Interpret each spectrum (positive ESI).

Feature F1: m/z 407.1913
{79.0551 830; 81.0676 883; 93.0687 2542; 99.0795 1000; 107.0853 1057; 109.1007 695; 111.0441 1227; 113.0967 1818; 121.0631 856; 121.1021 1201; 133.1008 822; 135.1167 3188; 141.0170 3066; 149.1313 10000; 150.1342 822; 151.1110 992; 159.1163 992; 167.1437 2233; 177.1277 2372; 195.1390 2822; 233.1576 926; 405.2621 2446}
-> Ion C18H31O10+, likely [M+H]+ of C18H30O10; structure open. Estimated probability 0.93. tR 3.5 min.
Peak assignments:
93.0687: C7H9+
99.0795: C6H11O+
107.0853: C8H11+
109.1007: C8H13+
111.0441: C6H7O2+
133.1008: C10H13+
135.1167: C10H15+
141.0170: C6H5O4+
149.1313: C11H17+
151.1110: C10H15O+
159.1163: C12H15+

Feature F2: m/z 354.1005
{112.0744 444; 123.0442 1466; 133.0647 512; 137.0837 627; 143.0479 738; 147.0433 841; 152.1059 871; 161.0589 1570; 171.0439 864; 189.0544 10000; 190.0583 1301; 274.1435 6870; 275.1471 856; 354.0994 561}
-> Ion C16H20NO6S+, likely [M+H]+ of C16H19NO6S; structure open. Estimated probability 1.00. tR 4.0 min.
Structure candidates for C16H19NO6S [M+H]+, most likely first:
O=C(C=CC=Cc1ccc(O)c(OS(=O)(=O)O)c1)N1CCCCC1 (in silico) 0.08
O=C(C=CC=Cc1ccc(OS(=O)(=O)O)c(O)c1)N1CCCCC1 (in silico) 0.07
not listed 0.85
Peak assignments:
112.0744: C6H10NO+
123.0442: C7H7O2+
133.0647: C9H9O+
143.0479: C10H7O+
147.0433: C9H7O2+
152.1059: C9H14NO+
161.0589: C10H9O2+
171.0439: C11H7O2+
189.0544: C11H9O3+
274.1435: C16H20NO3+ (SO3 lost)
354.0994: C16H20NO6S+ precursor

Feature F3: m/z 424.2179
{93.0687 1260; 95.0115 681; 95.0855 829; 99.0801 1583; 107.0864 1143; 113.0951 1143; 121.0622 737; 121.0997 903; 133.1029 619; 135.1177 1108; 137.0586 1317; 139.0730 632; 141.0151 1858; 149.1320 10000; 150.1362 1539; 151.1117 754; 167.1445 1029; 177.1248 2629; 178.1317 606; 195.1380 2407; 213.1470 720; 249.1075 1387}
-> Ion C18H34NO10+, likely [M+NH4]+ of C18H30O10; structure open. Estimated probability 0.91. tR 3.6 min.
Peak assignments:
93.0687: C7H9+
95.0115: C5H3O2+
95.0855: C7H11+
99.0801: C6H11O+
113.0951: C7H13O+
121.0997: C9H13+
137.0586: C8H9O2+
149.1320: C11H17+
151.1117: C10H15O+
195.1380: C12H19O2+
213.1470: C12H21O3+

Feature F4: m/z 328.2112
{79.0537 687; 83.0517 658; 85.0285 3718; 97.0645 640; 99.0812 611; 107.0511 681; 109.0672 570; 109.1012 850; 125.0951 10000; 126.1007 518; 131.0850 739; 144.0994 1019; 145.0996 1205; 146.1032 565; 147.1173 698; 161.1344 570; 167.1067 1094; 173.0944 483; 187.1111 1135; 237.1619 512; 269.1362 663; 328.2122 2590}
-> Composition C17H30NO5+; not identified further. Estimated probability 0.99. tR 3.7 min.
Peak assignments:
79.0537: C6H7+
85.0285: C4H5O2+
97.0645: C6H9O+
109.1012: C8H13+
125.0951: C8H13O+
131.0850: C10H11+
145.0996: C11H13+
167.1067: C10H15O2+
173.0944: C12H13O+
269.1362: C14H21O5+ (C3H9N lost)
328.2122: C17H30NO5+ precursor

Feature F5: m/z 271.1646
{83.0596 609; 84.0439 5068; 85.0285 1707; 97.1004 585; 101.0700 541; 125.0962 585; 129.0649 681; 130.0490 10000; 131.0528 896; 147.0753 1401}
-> Ion C13H23N2O4+, likely [M+H]+ of C13H22N2O4; structure open. Likely class: Carboxylic acids and derivatives. Estimated probability 0.94. tR 3.4 min.
Peak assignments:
83.0596: C4H7N2+
84.0439: C4H6NO+
85.0285: C4H5O2+
97.1004: C7H13+
101.0700: C4H9N2O+
125.0962: C8H13O+
129.0649: C5H9N2O2+
130.0490: C5H8NO3+
147.0753: C5H11N2O3+

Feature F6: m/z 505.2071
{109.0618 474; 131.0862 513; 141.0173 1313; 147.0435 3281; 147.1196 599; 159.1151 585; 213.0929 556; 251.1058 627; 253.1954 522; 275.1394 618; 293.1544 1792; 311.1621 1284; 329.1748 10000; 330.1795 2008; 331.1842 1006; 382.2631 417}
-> Ion C26H33O10+, likely [M+H]+ of C26H32O10; structure open. Estimated probability 0.90. tR 3.9 min.
Peak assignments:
141.0173: C6H5O4+
147.0435: C9H7O2+
251.1058: C17H15O2+
253.1954: C19H25+
311.1621: C20H23O3+
329.1748: C20H25O4+

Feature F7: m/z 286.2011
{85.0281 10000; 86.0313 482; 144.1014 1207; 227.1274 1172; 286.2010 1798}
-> Composition C15H28NO4+; not identified further. Likely class: Fatty Acyls. Estimated probability 1.00. tR 3.6 min.
Peak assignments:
85.0281: C4H5O2+
144.1014: C7H14NO2+
227.1274: C12H19O4+ (C3H9N lost)
286.2010: C15H28NO4+ precursor

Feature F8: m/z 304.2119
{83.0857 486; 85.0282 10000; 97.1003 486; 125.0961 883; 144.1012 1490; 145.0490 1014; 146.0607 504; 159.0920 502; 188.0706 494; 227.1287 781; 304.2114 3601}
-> [M+H]+ of CAR 8:0;O, C15H29NO5 (rule-based lipid annotation). tR 3.1 min.
Peak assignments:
83.0857: C6H11+
85.0282: C4H5O2+
97.1003: C7H13+
125.0961: C8H13O+
144.1012: C7H14NO2+
145.0490: C6H9O4+
304.2114: C15H30NO5+ precursor

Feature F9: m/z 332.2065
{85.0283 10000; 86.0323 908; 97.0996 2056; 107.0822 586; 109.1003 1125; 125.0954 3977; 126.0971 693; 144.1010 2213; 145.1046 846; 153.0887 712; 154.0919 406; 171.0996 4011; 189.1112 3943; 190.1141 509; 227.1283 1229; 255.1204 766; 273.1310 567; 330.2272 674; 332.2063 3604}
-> [M+H]+ of CAR 9:1;O2, C16H29NO6 (rule-based lipid annotation). The places of the oxygens and of any double bond are not determined. tR 3.0 min.
Peak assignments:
85.0283: C4H5O2+
109.1003: C8H13+
125.0954: C8H13O+
144.1010: C7H14NO2+
189.1112: C9H17O4+
227.1283: C15H17NO+•
255.1204: C13H19O5+ (C3H11NO lost)
273.1310: C13H21O6+ (C3H9N lost)
332.2063: C16H30NO6+ precursor

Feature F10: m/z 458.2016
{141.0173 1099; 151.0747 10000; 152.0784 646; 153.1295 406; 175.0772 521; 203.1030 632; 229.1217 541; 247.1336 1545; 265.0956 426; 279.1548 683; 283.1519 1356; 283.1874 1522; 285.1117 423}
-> Ion C21H32NO10+, likely [M+NH4]+ of C21H28O10; structure open. Estimated probability 0.97. tR 3.7 min.
Structure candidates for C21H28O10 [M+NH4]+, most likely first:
gamma-CEHC glucuronide, Cc1c(OC2OC(C(=O)O)C(O)C(O)C2O)cc2c(c1C)OC(C)(CCC(=O)O)CC2 0.18
not listed 0.82
Peak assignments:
141.0173: C6H5O4+
151.0747: C9H11O2+
229.1217: C15H17O2+
247.1336: C18H17N+•
283.1519: C15H23O5+

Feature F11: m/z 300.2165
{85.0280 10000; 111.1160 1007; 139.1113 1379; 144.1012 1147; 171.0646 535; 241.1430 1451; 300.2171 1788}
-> CAR 9:1, C16H29NO4, [M+H]+; acylcarnitine by its class-specific fragments. tR 3.9 min.
Peak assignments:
85.0280: C4H5O2+
111.1160: C8H15+
139.1113: C9H15O+
144.1012: C7H14NO2+
171.0646: C8H11O4+
241.1430: C13H21O4+ (C3H9N lost)
300.2171: C16H30NO4+ precursor

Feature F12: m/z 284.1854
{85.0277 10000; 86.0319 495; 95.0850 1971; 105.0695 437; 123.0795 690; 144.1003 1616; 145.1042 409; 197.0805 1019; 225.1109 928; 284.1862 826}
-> Fragments are those of a acylcarnitine. Mass fits CAR 8:2, C15H25NO4, as [M+H]+. The chain is known only by its carbons and double bonds. tR 3.2 min.
Peak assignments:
85.0277: C4H5O2+
95.0850: C7H11+
105.0695: C8H9+
123.0795: C8H11O+
144.1003: C7H14NO2+
197.0805: C10H13O4+ (C5H13N lost)
225.1109: C12H17O4+ (C3H9N lost)
284.1862: C15H26NO4+ precursor

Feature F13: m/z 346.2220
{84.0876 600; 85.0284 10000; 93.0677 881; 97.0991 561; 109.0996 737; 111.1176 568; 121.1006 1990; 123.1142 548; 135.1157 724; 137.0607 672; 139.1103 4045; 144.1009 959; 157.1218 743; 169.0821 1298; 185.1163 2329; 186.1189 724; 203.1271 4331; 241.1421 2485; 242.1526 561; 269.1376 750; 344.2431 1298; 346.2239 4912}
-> Lipid: CAR 10:1;O2 (C17H31NO6, [M+H]+). The places of the oxygens and of any double bond are not determined. tR 3.4 min.
Peak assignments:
85.0284: C4H5O2+
121.1006: C9H13+
135.1157: C10H15+
139.1103: C9H15O+
144.1009: C7H14NO2+
157.1218: C9H17O2+
185.1163: C10H17O3+
203.1271: C10H19O4+
241.1421: C13H21O4+
242.1526: C16H20NO+
269.1376: C14H21O5+ (C3H11NO lost)
346.2239: C17H32NO6+ precursor

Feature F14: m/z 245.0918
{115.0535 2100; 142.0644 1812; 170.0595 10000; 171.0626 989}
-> Ion C13H13N2O3+, likely [M+H]+ of C13H12N2O3; structure open. Likely class: Carboxylic acids and derivatives. Estimated probability 1.00. tR 3.3 min.
Structure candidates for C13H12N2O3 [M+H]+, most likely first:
Indolyl-3-acryloylglycine, O=C(O)CNC(=O)C=Cc1c[nH]c2ccccc12 0.30
2-[3-(1H-indol-2-yl)prop-2-enoylamino]acetic acid, O=C(O)CNC(=O)C=Cc1cc2ccccc2[nH]1 0.18
not listed 0.52
Peak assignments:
115.0535: C9H7+
142.0644: C10H8N+
170.0595: C11H8NO+ (C2H5NO2 lost)

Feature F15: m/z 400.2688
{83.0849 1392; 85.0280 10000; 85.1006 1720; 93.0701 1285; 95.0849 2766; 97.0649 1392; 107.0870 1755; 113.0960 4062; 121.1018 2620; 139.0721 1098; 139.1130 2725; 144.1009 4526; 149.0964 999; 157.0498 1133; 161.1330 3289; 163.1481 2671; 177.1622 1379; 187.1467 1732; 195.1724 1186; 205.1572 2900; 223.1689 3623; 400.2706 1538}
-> Fragments are those of a acylcarnitine. Mass fits CAR 14:2;O2, C21H37NO6, as [M+H]+. tR 3.9 min.
Peak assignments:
83.0849: C6H11+
85.0280: C4H5O2+
85.1006: C6H13+
93.0701: C7H9+
95.0849: C7H11+
97.0649: C6H9O+
113.0960: C7H13O+
144.1009: C7H14NO2+
149.0964: C10H13O+
157.0498: C7H9O4+
163.1481: C12H19+
177.1622: C13H21+
187.1467: C14H19+
195.1724: C13H23O+
205.1572: C14H21O+
223.1689: C14H23O2+
400.2706: C21H38NO6+ precursor

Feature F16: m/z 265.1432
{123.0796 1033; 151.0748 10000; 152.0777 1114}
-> Putatively Gamma-CEHC (C15H20O4, [M+H]+): Cc1c(O)cc2c(c1C)OC(C)(CCC(=O)O)CC2. (Benzopyrans). tR 3.7 min.
Peak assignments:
123.0796: C8H11O+
151.0748: C9H11O2+

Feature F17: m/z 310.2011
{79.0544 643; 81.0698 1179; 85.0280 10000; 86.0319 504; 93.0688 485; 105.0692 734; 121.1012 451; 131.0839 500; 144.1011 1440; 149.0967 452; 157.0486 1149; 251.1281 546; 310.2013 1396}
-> Fragments are those of a acylcarnitine. Mass fits CAR 10:3, C17H27NO4, as [M+H]+. Double-bond position and branching are not determined. tR 3.9 min.
Peak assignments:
79.0544: C6H7+
81.0698: C6H9+
85.0280: C4H5O2+
93.0688: C7H9+
105.0692: C8H9+
121.1012: C9H13+
144.1011: C7H14NO2+
157.0486: C7H9O4+
251.1281: C14H19O4+ (C3H9N lost)
310.2013: C17H28NO4+ precursor

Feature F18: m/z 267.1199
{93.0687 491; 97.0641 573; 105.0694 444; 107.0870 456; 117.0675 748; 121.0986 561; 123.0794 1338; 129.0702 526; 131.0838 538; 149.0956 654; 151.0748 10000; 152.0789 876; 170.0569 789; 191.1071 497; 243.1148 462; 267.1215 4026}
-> Ion C12H20NaO5+, likely [M+Na]+ of C12H20O5; structure open. This ion alone may not settle the call. Estimated probability 0.90. tR 3.6 min.
Peak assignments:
93.0687: C7H9+
97.0641: C6H9O+
105.0694: C8H9+
123.0794: C8H11O+
129.0702: C10H9+
149.0956: C10H13O+
151.0748: C9H11O2+
267.1215: C12H20NaO5+ precursor

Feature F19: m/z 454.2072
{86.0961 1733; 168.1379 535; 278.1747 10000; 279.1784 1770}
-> Ion C22H32NO9+, likely [M+H]+ of C22H31NO9; structure open. Likely class: Organooxygen compounds. Estimated probability 0.99. tR 3.8 min.
Structure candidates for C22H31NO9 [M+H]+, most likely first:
O=C(O)C1OC(Oc2cc(CCCCC(=O)N3CCCCC3)ccc2O)C(O)C(O)C1O (in silico) 0.12
O=C(O)C1OC(Oc2ccc(CCCCC(=O)N3CCCCC3)cc2O)C(O)C(O)C1O (in silico) 0.10
not listed 0.78
Peak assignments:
86.0961: C5H12N+
168.1379: C10H18NO+
278.1747: C16H24NO3+

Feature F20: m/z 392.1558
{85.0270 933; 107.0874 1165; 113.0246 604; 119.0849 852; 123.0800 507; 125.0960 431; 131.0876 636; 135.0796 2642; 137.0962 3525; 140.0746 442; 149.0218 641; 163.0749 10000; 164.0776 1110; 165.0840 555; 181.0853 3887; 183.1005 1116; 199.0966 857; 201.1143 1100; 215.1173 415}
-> Ion C16H26NO10+, likely [M+NH4]+ of C16H22O10; structure open. Estimated probability 0.95. tR 3.1 min.
Structure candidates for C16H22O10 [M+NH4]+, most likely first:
CC(=CC1C(C(=O)OC2OC(C(=O)O)C(O)C(O)C2O)C1(C)C)C(=O)O 0.13
not listed 0.87
Peak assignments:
119.0849: C9H11+
123.0800: C8H11O+
125.0960: C8H13O+
135.0796: C9H11O+
137.0962: C9H13O+
149.0218: C8H5O3+
163.0749: C10H11O2+
181.0853: C10H13O3+
183.1005: C10H15O3+
199.0966: C10H15O4+
201.1143: C13H15NO+•

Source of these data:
Sample origin: Homo sapiens
Instrument: maXis
Study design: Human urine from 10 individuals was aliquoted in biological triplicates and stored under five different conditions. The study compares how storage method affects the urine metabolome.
Sample metadata: material: urine; treatment: storage in fridge for 24 hours
Dataset: Urine Storage Study 5.16.22
